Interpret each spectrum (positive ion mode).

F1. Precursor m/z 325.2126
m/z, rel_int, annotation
283.203, 2088, C15H27N2O3+ loss of C2H2O
279.207, 3095, C16H27N2O2+ loss of CH2O2
237.197, 4282, C14H25N2O+ loss of C3H4O3
220.170, 9999, C14H22NO+ loss of C3H7NO3
219.186, 2654, C14H23N2+ loss of C3H6O4
126.091, 3796, C7H12NO+ loss of C10H17NO3
109.102, 2734, C8H13+
95.086, 2423, C7H11+
84.081, 4340, C5H10N+
82.066, 5429, C5H8N+
ID: The ion is C17H29N2O4+. Likely class: Carboxylic acids and derivatives. (p = 0.94). Retention time: 959 s.

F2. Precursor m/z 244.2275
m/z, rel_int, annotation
227.201, 2827, C14H27O2+ loss of NH3
191.180, 9999, C14H23+ loss of 2 H2O + NH3
151.148, 7778, C11H19+ loss of C3H11NO2
149.133, 4299, C11H17+ loss of C3H13NO2
135.117, 3598, 
123.117, 3379, C9H15+ loss of C5H15NO2
121.102, 4746, C9H13+ loss of C5H17NO2
109.102, 5712, C8H13+ loss of C6H17NO2
95.086, 5307, C7H11+ loss of C7H19NO2
69.071, 3195, C5H9+ loss of C9H21NO2
ID: The ion is C14H30NO2+. (p = 1.00). Retention time: 957 s.

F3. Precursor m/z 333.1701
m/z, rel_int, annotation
333.170, 9999, C19H25O5+ (precursor)
315.160, 2937, C19H23O4+ loss of H2O
217.086, 2337, C13H13O3+ loss of C6H12O2
195.066, 4216, C10H11O4+ loss of C9H14O
191.107, 1882, C12H15O2+ loss of C7H10O3
177.055, 2268, C10H9O3+ loss of C9H16O2
165.091, 1398, C10H13O2+ loss of C9H12O3
151.076, 8788, C9H11O2+ loss of C10H14O3
95.086, 2206, C7H11+
81.071, 1974, C6H9+
ID: The ion is C19H25O5+. (p = 0.99). Retention time: 952 s.

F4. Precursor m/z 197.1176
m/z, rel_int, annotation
197.117, 1788, C11H17O3+ (precursor)
179.143, 799, 
161.133, 848, 
139.112, 2084, C9H15O+ loss of C2H2O2
137.096, 921, C9H13O+ loss of C2H4O2
123.081, 5214, C8H11O+ loss of C3H6O2
121.102, 9999, C9H13+ loss of C2H4O3
109.102, 795, C8H13+ loss of C3H4O3
95.086, 1112, C7H11+ loss of C4H6O3
83.086, 817, C6H11+ loss of C5H6O3
ID: The ion is C11H17O3+. (p = 1.00). Retention time: 953 s.

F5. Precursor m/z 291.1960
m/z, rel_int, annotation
291.196, 9999, C18H27O3+ (precursor)
273.186, 7270, C18H25O2+ loss of H2O
147.081, 2430, C10H11O+ loss of C8H16O2
145.102, 2173, C11H13+ loss of C7H14O3
135.081, 2065, C9H11O+ loss of C9H16O2
131.086, 2268, C10H11+ loss of C8H16O3
119.086, 3562, C9H11+ loss of C9H16O3
107.086, 2210, C8H11+ loss of C10H16O3
95.086, 2106, C7H11+ loss of C11H16O3
81.071, 4968, C6H9+
ID: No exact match. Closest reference: FA 18:2;O3 ([M+H-2H2O]+ 293.2111), shifted by -2.0157 (-H2). Ion formula C18H27O3+. The link is tentative. Retention time: 949 s.

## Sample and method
Species: Mus musculus
Instrument: Q-Exactive
Study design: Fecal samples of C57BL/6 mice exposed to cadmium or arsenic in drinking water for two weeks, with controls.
Sample metadata: material: feces; strain: C57BL/6; medium: drinking water; method: nanoLC Q-Exactive positive DDA; time: 2 weeks exposure
Title: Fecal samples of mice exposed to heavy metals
